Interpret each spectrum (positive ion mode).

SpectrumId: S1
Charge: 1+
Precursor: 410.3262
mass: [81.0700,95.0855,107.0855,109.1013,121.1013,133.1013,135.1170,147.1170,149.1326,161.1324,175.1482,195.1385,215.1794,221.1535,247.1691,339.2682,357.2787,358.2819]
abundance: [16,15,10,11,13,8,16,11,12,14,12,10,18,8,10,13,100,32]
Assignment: [M+NH4]+, C24H40O4, CC(CCC(=O)O)C1CCC2C3CCC4CC(O)CCC4(C)C3CC(O)C12C, Deoxycholic acid [level 2] Alternative with the same formula: ChenoDeoxyCholic acid (CC(CCC(=O)O)C1CCC2C3C(O)CC4CC(O)CCC4(C)C3CCC12C). Compound class: Steroids and steroid derivatives. Observed at 295 s.
Assigned peaks: 357.2787: C24H37O2+ (loss of 2 H2O + NH3); 339.2682: C24H35O+ (loss of H9NO3); 221.1535: C14H21O2+ (loss of C10H23NO2); 215.1794: C16H23+ (loss of C8H21NO4); 195.1385: C12H19O2+; 175.1482: C13H19+; 161.1324: C12H17+; 149.1326: C11H17+; 147.1170: C11H15+; 135.1170: C10H15+; 133.1013: C10H13+; 121.1013: C9H13+; 109.1013: C8H13+; 107.0855: C8H11+; 95.0855: C7H11+; 81.0700: C6H9+

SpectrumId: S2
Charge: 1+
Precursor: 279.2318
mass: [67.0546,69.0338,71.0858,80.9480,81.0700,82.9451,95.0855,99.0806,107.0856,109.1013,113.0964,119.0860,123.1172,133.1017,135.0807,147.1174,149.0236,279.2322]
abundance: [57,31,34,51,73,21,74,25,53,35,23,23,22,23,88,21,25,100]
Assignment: Composition C18H31O2+; not identified further. Confidence 1.00. Observed at 287 s.
Assigned peaks: 279.2322: precursor; 147.1174: C11H15+ (loss of C7H16O2); 135.0807: C9H11O+ (loss of C9H20O); 133.1017: C10H13+ (loss of C8H18O2); 123.1172: C9H15+ (loss of C9H16O2); 119.0860: C9H11+ (loss of C9H20O2); 113.0964: C7H13O+ (loss of C11H18O); 109.1013: C8H13+ (loss of C10H18O2); 107.0856: C8H11+ (loss of C10H20O2); 99.0806: C6H11O+ (loss of C12H20O); 95.0855: C7H11+ (loss of C11H20O2); 81.0700: C6H9+ (loss of C12H22O2); 71.0858: C5H11+; 69.0338: C4H5O+; 67.0546: C5H7+

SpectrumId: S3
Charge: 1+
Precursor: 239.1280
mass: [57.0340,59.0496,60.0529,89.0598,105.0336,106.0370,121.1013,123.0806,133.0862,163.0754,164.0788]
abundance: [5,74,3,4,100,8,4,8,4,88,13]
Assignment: Likely formula C13H18O4 ([M+H]+, ion C13H19O4+). Confidence 0.96. Observed at 233 s.
Structure candidates for C13H18O4 [M+H]+, most likely first: 2-[2-(2-methoxyethoxy)ethoxy]-1-phenylethanone, COCCOCCOCC(=O)c1ccccc1, p=14%; 1-(2-hydroxypropoxy)propan-2-yl benzoate, CC(O)COCC(C)OC(=O)c1ccccc1, p=9%; other, p=77%
Assigned peaks: 163.0754: C10H11O2+ (loss of C3H8O2); 123.0806: C8H11O+ (loss of C5H8O3); 105.0336: C7H5O+ (loss of C6H14O3); 89.0598: C4H9O2+ (loss of C9H10O2); 59.0496: C3H7O+ (loss of C10H12O3); 57.0340: C3H5O+ (loss of C10H14O3)

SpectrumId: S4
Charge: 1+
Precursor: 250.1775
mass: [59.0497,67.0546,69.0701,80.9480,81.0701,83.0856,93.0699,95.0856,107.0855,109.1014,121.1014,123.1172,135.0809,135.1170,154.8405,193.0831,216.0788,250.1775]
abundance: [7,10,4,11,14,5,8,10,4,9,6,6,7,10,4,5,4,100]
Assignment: Composition C13H25NNaO2+; not identified further. This ion alone may not settle the call. Confidence 0.91. Observed at 289 s.
Assigned peaks: 250.1775: precursor; 135.1170: C10H15+ (loss of C3H10NNaO2); 135.0809: C9H11O+ (loss of C4H14NNaO); 123.1172: C9H15+ (loss of C4H10NNaO2); 121.1014: C9H13+ (loss of C4H12NNaO2); 109.1014: C8H13+ (loss of C5H12NNaO2); 107.0855: C8H11+ (loss of C5H14NNaO2); 95.0856: C7H11+ (loss of C6H14NNaO2); 93.0699: C7H9+ (loss of C6H16NNaO2); 83.0856: C6H11+ (loss of C7H14NNaO2); 81.0701: C6H9+ (loss of C7H16NNaO2); 69.0701: C5H9+ (loss of C8H16NNaO2); 67.0546: C5H7+ (loss of C8H18NNaO2); 59.0497: C3H7O+ (loss of C10H18NNaO)

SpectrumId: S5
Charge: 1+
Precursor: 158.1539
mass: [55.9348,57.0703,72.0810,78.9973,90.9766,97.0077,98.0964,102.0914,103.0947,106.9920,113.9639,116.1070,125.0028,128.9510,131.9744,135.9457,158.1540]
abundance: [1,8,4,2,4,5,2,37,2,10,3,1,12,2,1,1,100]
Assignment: Composition C9H20NO+; not identified further. Confidence 1.00. Observed at 245 s.
Assigned peaks: 158.1540: precursor; 102.0914: C5H12NO+ (loss of C4H8); 98.0964: C6H12N+ (loss of C3H8O); 72.0810: C4H10N+ (loss of C5H10O); 57.0703: C4H9+ (loss of C5H11NO)

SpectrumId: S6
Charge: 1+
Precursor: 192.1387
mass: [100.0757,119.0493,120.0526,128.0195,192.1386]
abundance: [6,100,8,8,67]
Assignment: Composition C12H18NO+; not identified further. Likely class: Benzene and substituted derivatives. Confidence 1.00. Observed at 238 s.
Assigned peaks: 192.1386: precursor; 119.0493: C8H7O+ (loss of C4H11N); 100.0757: C5H10NO+ (loss of C7H8)

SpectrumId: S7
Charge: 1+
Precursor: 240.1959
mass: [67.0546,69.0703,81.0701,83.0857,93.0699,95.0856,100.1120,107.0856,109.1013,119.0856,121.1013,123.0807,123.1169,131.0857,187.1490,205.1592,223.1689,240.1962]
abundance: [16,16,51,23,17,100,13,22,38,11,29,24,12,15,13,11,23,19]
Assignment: Composition C14H26NO2+; not identified further. Confidence 0.99. Observed at 255 s.
Assigned peaks: 240.1962: precursor; 223.1689: C14H23O2+ (loss of NH3); 205.1592: C14H21O+ (loss of H2O + NH3); 187.1490: C14H19+ (loss of 2 H2O + NH3); 131.0857: C10H11+ (loss of C4H15NO2); 123.1169: C9H15+ (loss of C5H11NO2); 123.0807: C8H11O+ (loss of C6H15NO); 121.1013: C9H13+ (loss of C5H13NO2); 119.0856: C9H11+ (loss of C5H15NO2); 109.1013: C8H13+ (loss of C6H13NO2); 107.0856: C8H11+ (loss of C6H15NO2); 95.0856: C7H11+ (loss of C7H15NO2); 93.0699: C7H9+ (loss of C7H17NO2); 83.0857: C6H11+ (loss of C8H15NO2); 81.0701: C6H9+ (loss of C8H17NO2); 69.0703: C5H9+ (loss of C9H17NO2); 67.0546: C5H7+ (loss of C9H19NO2)

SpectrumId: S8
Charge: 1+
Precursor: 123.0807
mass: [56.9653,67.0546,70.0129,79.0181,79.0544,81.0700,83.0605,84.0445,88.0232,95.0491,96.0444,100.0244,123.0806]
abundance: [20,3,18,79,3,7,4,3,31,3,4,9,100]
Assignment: Likely formula C8H10O ([M+H]+, ion C8H11O+). Confidence 0.99. Observed at 234 s.
Assigned peaks: 123.0806: precursor; 81.0700: C6H9+ (loss of C2H2O); 79.0181: C5H3O+ (loss of C3H8)

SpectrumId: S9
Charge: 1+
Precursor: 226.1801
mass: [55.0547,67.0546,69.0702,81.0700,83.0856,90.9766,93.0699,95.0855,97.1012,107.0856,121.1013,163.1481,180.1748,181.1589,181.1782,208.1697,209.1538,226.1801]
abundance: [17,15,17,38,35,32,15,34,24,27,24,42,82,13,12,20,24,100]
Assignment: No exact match. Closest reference: FA 13:1;O2 ([M+H-H2O]+ 227.1642), shifted by -0.9840 (+HN -O). Ion formula C13H24NO2+. Probably O replaced by NH (such as acid to amide); the site is not known. The formula is firmer than the structure. Observed at 228 s.
Assigned peaks: 226.1801: precursor; 181.1589: C12H21O+ (loss of CH3NO); 180.1748: C12H22N+ (loss of CH2O2); 163.1481: C12H19+ (loss of CH5NO2); 121.1013: C9H13+ (loss of C4H11NO2); 107.0856: C8H11+ (loss of C5H13NO2); 97.1012: C7H13+ (loss of C6H11NO2); 95.0855: C7H11+ (loss of C6H13NO2); 93.0699: C7H9+ (loss of C6H15NO2); 83.0856: C6H11+ (loss of C7H13NO2); 81.0700: C6H9+ (loss of C7H15NO2); 69.0702: C5H9+ (loss of C8H15NO2); 67.0546: C5H7+ (loss of C8H17NO2); 55.0547: C4H7+ (loss of C9H17NO2)

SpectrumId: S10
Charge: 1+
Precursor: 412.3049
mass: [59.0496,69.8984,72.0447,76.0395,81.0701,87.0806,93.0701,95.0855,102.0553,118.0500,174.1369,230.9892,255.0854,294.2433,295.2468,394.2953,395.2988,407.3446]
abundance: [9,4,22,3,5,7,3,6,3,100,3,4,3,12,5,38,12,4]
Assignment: Likely formula C23H41NO5 ([M+H]+, ion C23H42NO5+). Confidence 0.74. Observed at 262 s.
Assigned peaks: 394.2953: C23H40NO4+ (loss of H2O); 294.2433: C18H32NO2+ (loss of C5H10O3); 118.0500: C4H8NO3+; 95.0855: C7H11+; 87.0806: C5H11O+; 81.0701: C6H9+; 72.0447: C3H6NO+; 59.0496: C3H7O+

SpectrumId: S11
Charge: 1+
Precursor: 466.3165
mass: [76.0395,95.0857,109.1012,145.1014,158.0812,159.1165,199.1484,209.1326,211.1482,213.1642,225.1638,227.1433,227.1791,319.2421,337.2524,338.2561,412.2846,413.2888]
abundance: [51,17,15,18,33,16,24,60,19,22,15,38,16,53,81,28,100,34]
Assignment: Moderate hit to glycocholic acid, C1C2C(C(O)CC3CC(O)CCC32C)C2CCC(C(C)CCC(=O)NCC(=O)O)C2(C)C1O; C26H43NO6 as [M+H]+. The formula is firmer than the structure. (Steroids and steroid derivatives). Observed at 235 s.
Assigned peaks: 412.2846: C26H38NO3+ (loss of 3 H2O); 337.2524: C24H33O+ (loss of C2H11NO5); 319.2421: C24H31+ (loss of C2H13NO6); 227.1791: C17H23+; 227.1433: C16H19O+; 225.1638: C17H21+; 213.1642: C16H21+; 211.1482: C16H19+; 209.1326: C16H17+; 199.1484: C15H19+; 159.1165: C12H15+; 158.0812: C7H12NO3+; 145.1014: C11H13+; 109.1012: C8H13+; 95.0857: C7H11+; 76.0395: C2H6NO2+

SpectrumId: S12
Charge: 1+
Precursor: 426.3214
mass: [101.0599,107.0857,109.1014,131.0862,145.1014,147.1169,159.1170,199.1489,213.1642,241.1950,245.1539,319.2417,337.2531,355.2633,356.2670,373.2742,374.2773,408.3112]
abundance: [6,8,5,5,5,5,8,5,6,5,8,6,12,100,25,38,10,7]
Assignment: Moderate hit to cholic acid, CC12CCC(O)CC1CC(O)C1C2CC(O)C2(C)C(C(C)CCC(=O)O)CCC12; C24H40O5 as [M+NH4]+. The formula is firmer than the structure. Compound class: Lipids and lipid-like molecules > Steroids and steroid derivatives. Observed at 257 s.
Assigned peaks: 373.2742: C24H37O3+ (loss of 2 H2O + NH3); 355.2633: C24H35O2+ (loss of H9NO3); 337.2531: C24H33O+ (loss of H11NO4); 213.1642: C16H21+; 199.1489: C15H19+; 159.1170: C12H15+; 147.1169: C11H15+; 145.1014: C11H13+; 131.0862: C10H11+; 107.0857: C8H11+; 101.0599: C5H9O2+

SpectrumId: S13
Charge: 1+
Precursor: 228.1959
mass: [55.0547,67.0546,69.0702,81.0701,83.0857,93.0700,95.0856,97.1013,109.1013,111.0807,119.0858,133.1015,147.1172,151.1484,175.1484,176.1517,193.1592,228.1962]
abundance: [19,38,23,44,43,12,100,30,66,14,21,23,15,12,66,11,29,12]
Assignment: Composition C13H26NO2+; not identified further. Likely class: Fatty Acyls. Confidence 1.00. Observed at 259 s.
Assigned peaks: 228.1962: precursor; 193.1592: C13H21O+ (loss of H2O + NH3); 175.1484: C13H19+ (loss of 2 H2O + NH3); 151.1484: C11H19+ (loss of C2H7NO2); 147.1172: C11H15+ (loss of C2H11NO2); 133.1015: C10H13+ (loss of C3H13NO2); 119.0858: C9H11+ (loss of C4H15NO2); 111.0807: C7H11O+ (loss of C6H15NO); 109.1013: C8H13+ (loss of C5H13NO2); 97.1013: C7H13+ (loss of C6H13NO2); 95.0856: C7H11+ (loss of C6H15NO2); 93.0700: C7H9+ (loss of C6H17NO2); 83.0857: C6H11+ (loss of C7H15NO2); 81.0701: C6H9+ (loss of C7H17NO2); 69.0702: C5H9+ (loss of C8H17NO2); 67.0546: C5H7+ (loss of C8H19NO2); 55.0547: C4H7+ (loss of C9H19NO2)

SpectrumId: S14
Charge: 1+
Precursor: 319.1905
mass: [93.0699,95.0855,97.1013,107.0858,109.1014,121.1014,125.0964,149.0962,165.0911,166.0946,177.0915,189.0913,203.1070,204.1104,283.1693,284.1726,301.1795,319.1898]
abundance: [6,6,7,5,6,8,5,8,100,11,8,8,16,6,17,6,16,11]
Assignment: Composition C19H27O4+; not identified further. Confidence 1.00. Observed at 259 s.
Assigned peaks: 319.1898: precursor; 301.1795: C19H25O3+ (loss of H2O); 283.1693: C19H23O2+ (loss of 2 H2O); 203.1070: C13H15O2+ (loss of C6H12O2); 189.0913: C12H13O2+ (loss of C7H14O2); 177.0915: C11H13O2+ (loss of C8H14O2); 165.0911: C10H13O2+ (loss of C9H14O2); 149.0962: C10H13O+ (loss of C9H14O3); 125.0964: C8H13O+ (loss of C11H14O3); 121.1014: C9H13+ (loss of C10H14O4); 109.1014: C8H13+; 107.0858: C8H11+; 97.1013: C7H13+; 95.0855: C7H11+; 93.0699: C7H9+

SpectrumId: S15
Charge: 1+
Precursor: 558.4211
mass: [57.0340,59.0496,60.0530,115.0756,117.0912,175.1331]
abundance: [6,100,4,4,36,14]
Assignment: C27H56O10, seen as [M+NH4]+; assigned to PPG (9), CC(O)COC(C)COC(C)COC(C)COC(C)COC(C)COC(C)COC(C)COC(C)CO. Likely class: Organooxygen compounds. Confidence 0.97. Observed at 252 s.
Structure candidates for C27H56O10 [M+NH4]+, most likely first: PPG (9), CC(O)COC(C)COC(C)COC(C)COC(C)COC(C)COC(C)COC(C)COC(C)CO, p=97%; other, p=3%
Assigned peaks: 175.1331: C9H19O3+; 117.0912: C6H13O2+; 115.0756: C6H11O2+; 59.0496: C3H7O+; 57.0340: C3H5O+

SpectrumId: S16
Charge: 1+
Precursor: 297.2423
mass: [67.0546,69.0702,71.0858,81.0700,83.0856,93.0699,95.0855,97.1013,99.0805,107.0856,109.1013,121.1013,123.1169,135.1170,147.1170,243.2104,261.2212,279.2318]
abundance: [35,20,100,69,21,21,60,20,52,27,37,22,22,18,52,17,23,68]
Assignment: Composition C18H33O3+; not identified further. Confidence 1.00. Observed at 292 s.
Assigned peaks: 279.2318: C18H31O2+ (loss of H2O); 261.2212: C18H29O+ (loss of 2 H2O); 243.2104: C18H27+ (loss of 3 H2O); 147.1170: C11H15+ (loss of C7H18O3); 135.1170: C10H15+ (loss of C8H18O3); 123.1169: C9H15+ (loss of C9H18O3); 121.1013: C9H13+ (loss of C9H20O3); 109.1013: C8H13+ (loss of C10H20O3); 107.0856: C8H11+ (loss of C10H22O3); 99.0805: C6H11O+ (loss of C12H22O2); 97.1013: C7H13+; 95.0855: C7H11+; 93.0699: C7H9+; 83.0856: C6H11+; 81.0700: C6H9+; 71.0858: C5H11+; 69.0702: C5H9+; 67.0546: C5H7+

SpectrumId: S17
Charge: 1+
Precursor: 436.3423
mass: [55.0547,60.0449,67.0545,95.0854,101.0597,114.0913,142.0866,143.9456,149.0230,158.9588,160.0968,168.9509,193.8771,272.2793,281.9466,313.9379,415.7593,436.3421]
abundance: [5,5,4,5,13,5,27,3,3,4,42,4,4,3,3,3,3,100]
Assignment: Composition C26H46NO4+; not identified further. Confidence 0.98. Observed at 274 s.
Assigned peaks: 436.3421: precursor; 160.0968: C7H14NO3+; 149.0230: C8H5O3+; 142.0866: C7H12NO2+; 114.0913: C6H12NO+; 101.0597: C5H9O2+; 95.0854: C7H11+; 67.0545: C5H7+; 60.0449: C2H6NO+; 55.0547: C4H7+

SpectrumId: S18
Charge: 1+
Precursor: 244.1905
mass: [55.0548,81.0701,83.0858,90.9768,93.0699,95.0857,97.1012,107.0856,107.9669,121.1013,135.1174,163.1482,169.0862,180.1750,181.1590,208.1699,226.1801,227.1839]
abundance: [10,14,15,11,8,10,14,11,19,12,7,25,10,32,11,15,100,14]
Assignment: Likely formula C13H25NO3 ([M+H]+, ion C13H26NO3+). Likely class: Fatty Acyls. Confidence 0.95. Observed at 260 s.
Structure candidates for C13H25NO3 [M+H]+, most likely first: 13-amino-13-oxotridecanoic acid, NC(=O)CCCCCCCCCCCC(=O)O (in silico), p=21%; other, p=79%
Assigned peaks: 226.1801: C13H24NO2+ (loss of H2O); 208.1699: C13H22NO+ (loss of 2 H2O); 181.1590: C12H21O+ (loss of CH5NO2); 180.1750: C12H22N+ (loss of CH2O2 + H2O); 163.1482: C12H19+ (loss of CH7NO3); 135.1174: C10H15+ (loss of C3H11NO3); 121.1013: C9H13+ (loss of C4H13NO3); 107.0856: C8H11+ (loss of C5H15NO3); 97.1012: C7H13+ (loss of C6H13NO3); 95.0857: C7H11+ (loss of C6H15NO3); 93.0699: C7H9+ (loss of C6H17NO3); 83.0858: C6H11+ (loss of C7H15NO3); 81.0701: C6H9+ (loss of C7H17NO3); 55.0548: C4H7+ (loss of C9H19NO3)

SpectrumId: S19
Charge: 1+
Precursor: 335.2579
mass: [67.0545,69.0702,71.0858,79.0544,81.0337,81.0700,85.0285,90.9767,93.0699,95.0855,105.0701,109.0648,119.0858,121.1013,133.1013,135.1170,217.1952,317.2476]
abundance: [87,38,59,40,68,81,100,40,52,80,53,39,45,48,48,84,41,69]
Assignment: Composition C21H35O3+; not identified further. Confidence 1.00. Observed at 294 s.
Assigned peaks: 317.2476: C21H33O2+ (loss of H2O); 217.1952: C16H25+ (loss of C5H10O3); 135.1170: C10H15+; 133.1013: C10H13+; 121.1013: C9H13+; 119.0858: C9H11+; 109.0648: C7H9O+; 105.0701: C8H9+; 95.0855: C7H11+; 93.0699: C7H9+; 85.0285: C4H5O2+; 81.0700: C6H9+; 81.0337: C5H5O+; 79.0544: C6H7+; 71.0858: C5H11+; 69.0702: C5H9+; 67.0545: C5H7+

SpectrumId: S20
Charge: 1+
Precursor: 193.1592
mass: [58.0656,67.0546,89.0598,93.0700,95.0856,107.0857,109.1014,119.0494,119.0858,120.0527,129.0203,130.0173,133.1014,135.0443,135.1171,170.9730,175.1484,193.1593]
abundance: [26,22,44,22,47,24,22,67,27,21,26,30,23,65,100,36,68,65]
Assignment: Composition C13H21O+; not identified further. Confidence 0.98. Observed at 245 s.
Structure candidates for C13H20O [M+H]+, most likely first: Ionone, CC(=O)C=CC1C(C)=CCCC1(C)C, p=25%; beta-ionone, CC(=O)C=CC1=C(C)CCCC1(C)C, p=19%; gamma-ionone, C=C1CCCC(C)(C)C1C=CC(C)=O, p=8%; 3-(4-methylpent-3-enyl)cyclohex-3-ene-1-carbaldehyde, CC(C)=CCCC1=CCCC(C=O)C1, p=4%; other, p=44%
Assigned peaks: 193.1593: precursor; 175.1484: C13H19+ (loss of H2O); 135.1171: C10H15+ (loss of C3H6O); 133.1014: C10H13+ (loss of C3H8O); 119.0858: C9H11+ (loss of C4H10O); 109.1014: C8H13+ (loss of C5H8O); 107.0857: C8H11+ (loss of C5H10O); 95.0856: C7H11+ (loss of C6H10O); 93.0700: C7H9+ (loss of C6H12O); 67.0546: C5H7+ (loss of C8H14O)

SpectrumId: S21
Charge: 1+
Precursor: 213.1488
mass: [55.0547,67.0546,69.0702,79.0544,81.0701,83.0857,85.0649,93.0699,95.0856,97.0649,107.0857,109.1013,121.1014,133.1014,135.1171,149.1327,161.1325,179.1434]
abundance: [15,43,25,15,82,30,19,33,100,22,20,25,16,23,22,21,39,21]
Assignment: Composition C12H21O3+; not identified further. Confidence 1.00. Observed at 232 s.
Assigned peaks: 149.1327: C11H17+ (loss of CH2O2 + H2O); 135.1171: C10H15+ (loss of C2H6O3); 133.1014: C10H13+ (loss of C2H8O3); 121.1014: C9H13+ (loss of C3H8O3); 109.1013: C8H13+ (loss of C4H8O3); 107.0857: C8H11+ (loss of C4H10O3); 97.0649: C6H9O+ (loss of C6H12O2); 95.0856: C7H11+ (loss of C5H10O3); 93.0699: C7H9+ (loss of C5H12O3); 85.0649: C5H9O+ (loss of C7H12O2); 83.0857: C6H11+ (loss of C6H10O3); 81.0701: C6H9+ (loss of C6H12O3); 79.0544: C6H7+ (loss of C6H14O3); 69.0702: C5H9+ (loss of C7H12O3); 67.0546: C5H7+ (loss of C7H14O3); 55.0547: C4H7+ (loss of C8H14O3)

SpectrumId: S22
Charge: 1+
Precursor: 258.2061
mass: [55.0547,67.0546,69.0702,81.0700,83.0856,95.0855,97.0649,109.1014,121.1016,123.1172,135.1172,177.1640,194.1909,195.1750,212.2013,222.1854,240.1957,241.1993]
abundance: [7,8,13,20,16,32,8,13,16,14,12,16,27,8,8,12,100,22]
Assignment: Likely formula C14H27NO3 ([M+H]+, ion C14H28NO3+). Likely class: Fatty Acyls. Confidence 0.97. Observed at 245 s.
Structure candidates for C14H27NO3 [M+H]+, most likely first: 14-amino-14-oxotetradecanoic acid, NC(=O)CCCCCCCCCCCCC(=O)O (in silico), p=16%; other, p=84%
Assigned peaks: 240.1957: C14H26NO2+ (loss of H2O); 222.1854: C14H24NO+ (loss of 2 H2O); 212.2013: C13H26NO+ (loss of CH2O2); 195.1750: C13H23O+ (loss of CH5NO2); 194.1909: C13H24N+ (loss of CH2O2 + H2O); 177.1640: C13H21+ (loss of CH7NO3); 135.1172: C10H15+ (loss of C4H13NO3); 123.1172: C9H15+ (loss of C5H13NO3); 121.1016: C9H13+ (loss of C5H15NO3); 109.1014: C8H13+ (loss of C6H15NO3); 97.0649: C6H9O+ (loss of C8H19NO2); 95.0855: C7H11+ (loss of C7H17NO3); 83.0856: C6H11+ (loss of C8H17NO3); 81.0700: C6H9+ (loss of C8H19NO3); 69.0702: C5H9+ (loss of C9H19NO3); 67.0546: C5H7+ (loss of C9H21NO3); 55.0547: C4H7+

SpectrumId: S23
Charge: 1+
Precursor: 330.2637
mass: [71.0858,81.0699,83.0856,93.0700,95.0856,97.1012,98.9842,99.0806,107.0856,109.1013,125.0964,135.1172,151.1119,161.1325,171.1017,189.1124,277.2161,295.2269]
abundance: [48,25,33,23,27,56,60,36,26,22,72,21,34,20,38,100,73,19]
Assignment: Likely formula C18H32O4 ([M+NH4]+, ion C18H36NO4+). Likely class: Fatty Acyls. Confidence 0.98. Observed at 277 s.
Assigned peaks: 295.2269: C18H31O3+ (loss of H2O + NH3); 277.2161: C18H29O2+ (loss of 2 H2O + NH3); 189.1124: C9H17O4+ (loss of C9H19N); 171.1017: C9H15O3+ (loss of C9H21NO); 161.1325: C12H17+ (loss of C6H19NO4); 151.1119: C10H15O+ (loss of C8H21NO3); 135.1172: C10H15+ (loss of C8H21NO4); 125.0964: C8H13O+; 109.1013: C8H13+; 107.0856: C8H11+; 99.0806: C6H11O+; 97.1012: C7H13+; 95.0856: C7H11+; 93.0700: C7H9+; 83.0856: C6H11+; 81.0699: C6H9+; 71.0858: C5H11+

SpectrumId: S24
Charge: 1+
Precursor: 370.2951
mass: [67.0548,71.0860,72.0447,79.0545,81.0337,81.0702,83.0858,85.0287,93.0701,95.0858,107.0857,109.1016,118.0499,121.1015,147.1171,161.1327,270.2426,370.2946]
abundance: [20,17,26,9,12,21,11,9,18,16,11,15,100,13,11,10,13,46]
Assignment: Composition C21H40NO4+; not identified further. Confidence 0.99. Observed at 292 s.
Assigned peaks: 370.2946: precursor; 270.2426: C16H32NO2+ (loss of C5H8O2); 161.1327: C12H17+; 147.1171: C11H15+; 121.1015: C9H13+; 118.0499: C4H8NO3+; 109.1016: C8H13+; 107.0857: C8H11+; 95.0858: C7H11+; 93.0701: C7H9+; 85.0287: C4H5O2+; 83.0858: C6H11+; 81.0702: C6H9+; 81.0337: C5H5O+; 79.0545: C6H7+; 72.0447: C3H6NO+; 71.0860: C5H11+; 67.0548: C5H7+

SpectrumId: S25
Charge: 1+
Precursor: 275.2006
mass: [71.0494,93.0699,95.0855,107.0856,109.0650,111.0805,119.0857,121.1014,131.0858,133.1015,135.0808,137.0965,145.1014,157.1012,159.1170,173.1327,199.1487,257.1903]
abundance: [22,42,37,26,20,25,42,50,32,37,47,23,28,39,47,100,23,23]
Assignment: Composition C18H27O2+; not identified further. Likely class: Prenol lipids. Confidence 1.00. Observed at 274 s.
Assigned peaks: 257.1903: C18H25O+ (loss of H2O); 199.1487: C15H19+ (loss of C3H8O2); 173.1327: C13H17+ (loss of C5H10O2); 159.1170: C12H15+ (loss of C6H12O2); 157.1012: C12H13+ (loss of C6H14O2); 145.1014: C11H13+ (loss of C7H14O2); 137.0965: C9H13O+ (loss of C9H14O); 135.0808: C9H11O+ (loss of C9H16O); 133.1015: C10H13+ (loss of C8H14O2); 131.0858: C10H11+ (loss of C8H16O2); 121.1014: C9H13+ (loss of C9H14O2); 119.0857: C9H11+ (loss of C9H16O2); 111.0805: C7H11O+ (loss of C11H16O); 109.0650: C7H9O+ (loss of C11H18O); 107.0856: C8H11+ (loss of C10H16O2); 95.0855: C7H11+ (loss of C11H16O2); 93.0699: C7H9+ (loss of C11H18O2); 71.0494: C4H7O+

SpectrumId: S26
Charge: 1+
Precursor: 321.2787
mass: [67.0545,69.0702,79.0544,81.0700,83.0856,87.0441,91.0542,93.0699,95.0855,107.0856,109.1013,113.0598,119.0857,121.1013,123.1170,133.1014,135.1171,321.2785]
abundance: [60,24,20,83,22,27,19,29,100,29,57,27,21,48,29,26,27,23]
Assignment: Composition C21H37O2+; not identified further. Confidence 1.00. Observed at 290 s.
Assigned peaks: 321.2785: precursor; 135.1171: C10H15+ (loss of C11H22O2); 133.1014: C10H13+ (loss of C11H24O2); 123.1170: C9H15+ (loss of C12H22O2); 121.1013: C9H13+; 119.0857: C9H11+; 113.0598: C6H9O2+; 109.1013: C8H13+; 107.0856: C8H11+; 95.0855: C7H11+; 93.0699: C7H9+; 91.0542: C7H7+; 87.0441: C4H7O2+; 83.0856: C6H11+; 81.0700: C6H9+; 79.0544: C6H7+; 69.0702: C5H9+; 67.0545: C5H7+

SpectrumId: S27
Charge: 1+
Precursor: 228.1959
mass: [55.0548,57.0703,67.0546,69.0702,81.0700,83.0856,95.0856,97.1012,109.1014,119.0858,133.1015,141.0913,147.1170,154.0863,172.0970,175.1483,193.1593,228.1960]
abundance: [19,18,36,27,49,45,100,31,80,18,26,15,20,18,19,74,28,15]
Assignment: Composition C13H26NO2+; not identified further. Likely class: Fatty Acyls. Confidence 1.00. Observed at 237 s.
Assigned peaks: 228.1960: precursor; 193.1593: C13H21O+ (loss of H2O + NH3); 175.1483: C13H19+ (loss of 2 H2O + NH3); 147.1170: C11H15+ (loss of C2H11NO2); 141.0913: C8H13O2+ (loss of C5H13N); 133.1015: C10H13+ (loss of C3H13NO2); 119.0858: C9H11+ (loss of C4H15NO2); 109.1014: C8H13+ (loss of C5H13NO2); 97.1012: C7H13+ (loss of C6H13NO2); 95.0856: C7H11+ (loss of C6H15NO2); 83.0856: C6H11+ (loss of C7H15NO2); 81.0700: C6H9+ (loss of C7H17NO2); 69.0702: C5H9+ (loss of C8H17NO2); 67.0546: C5H7+ (loss of C8H19NO2); 57.0703: C4H9+ (loss of C9H17NO2); 55.0548: C4H7+ (loss of C9H19NO2)

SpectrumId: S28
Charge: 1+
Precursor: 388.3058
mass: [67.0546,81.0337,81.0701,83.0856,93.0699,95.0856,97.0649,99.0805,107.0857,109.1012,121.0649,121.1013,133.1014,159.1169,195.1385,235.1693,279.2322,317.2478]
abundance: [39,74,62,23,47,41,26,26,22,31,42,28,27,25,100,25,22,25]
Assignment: Likely formula C21H38O5 ([M+NH4]+, ion C21H42NO5+). Likely class: Fatty Acyls. Confidence 0.94. Observed at 272 s.
Assigned peaks: 317.2478: C21H33O2+ (loss of H9NO3); 279.2322: C18H31O2+ (loss of C3H11NO3); 195.1385: C12H19O2+ (loss of C9H23NO3); 159.1169: C12H15+; 133.1014: C10H13+; 121.1013: C9H13+; 121.0649: C8H9O+; 109.1012: C8H13+; 107.0857: C8H11+; 99.0805: C6H11O+; 97.0649: C6H9O+; 95.0856: C7H11+; 93.0699: C7H9+; 83.0856: C6H11+; 81.0701: C6H9+; 81.0337: C5H5O+; 67.0546: C5H7+

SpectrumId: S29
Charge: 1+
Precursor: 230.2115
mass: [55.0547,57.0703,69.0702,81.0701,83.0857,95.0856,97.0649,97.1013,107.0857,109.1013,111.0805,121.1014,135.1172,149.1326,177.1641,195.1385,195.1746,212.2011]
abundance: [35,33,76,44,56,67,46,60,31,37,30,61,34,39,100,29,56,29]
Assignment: Composition C13H28NO2+; not identified further. Likely class: Fatty Acyls. Confidence 0.99. Observed at 234 s.
Assigned peaks: 212.2011: C13H26NO+ (loss of H2O); 195.1746: C13H23O+ (loss of H2O + NH3); 177.1641: C13H21+ (loss of 2 H2O + NH3); 149.1326: C11H17+ (loss of C2H11NO2); 135.1172: C10H15+ (loss of C3H13NO2); 121.1014: C9H13+ (loss of C4H15NO2); 111.0805: C7H11O+ (loss of C6H17NO); 109.1013: C8H13+ (loss of C5H15NO2); 107.0857: C8H11+ (loss of C5H17NO2); 97.1013: C7H13+ (loss of C6H15NO2); 97.0649: C6H9O+ (loss of C7H19NO); 95.0856: C7H11+ (loss of C6H17NO2); 83.0857: C6H11+ (loss of C7H17NO2); 81.0701: C6H9+ (loss of C7H19NO2); 69.0702: C5H9+ (loss of C8H19NO2); 57.0703: C4H9+ (loss of C9H19NO2); 55.0547: C4H7+ (loss of C9H21NO2)

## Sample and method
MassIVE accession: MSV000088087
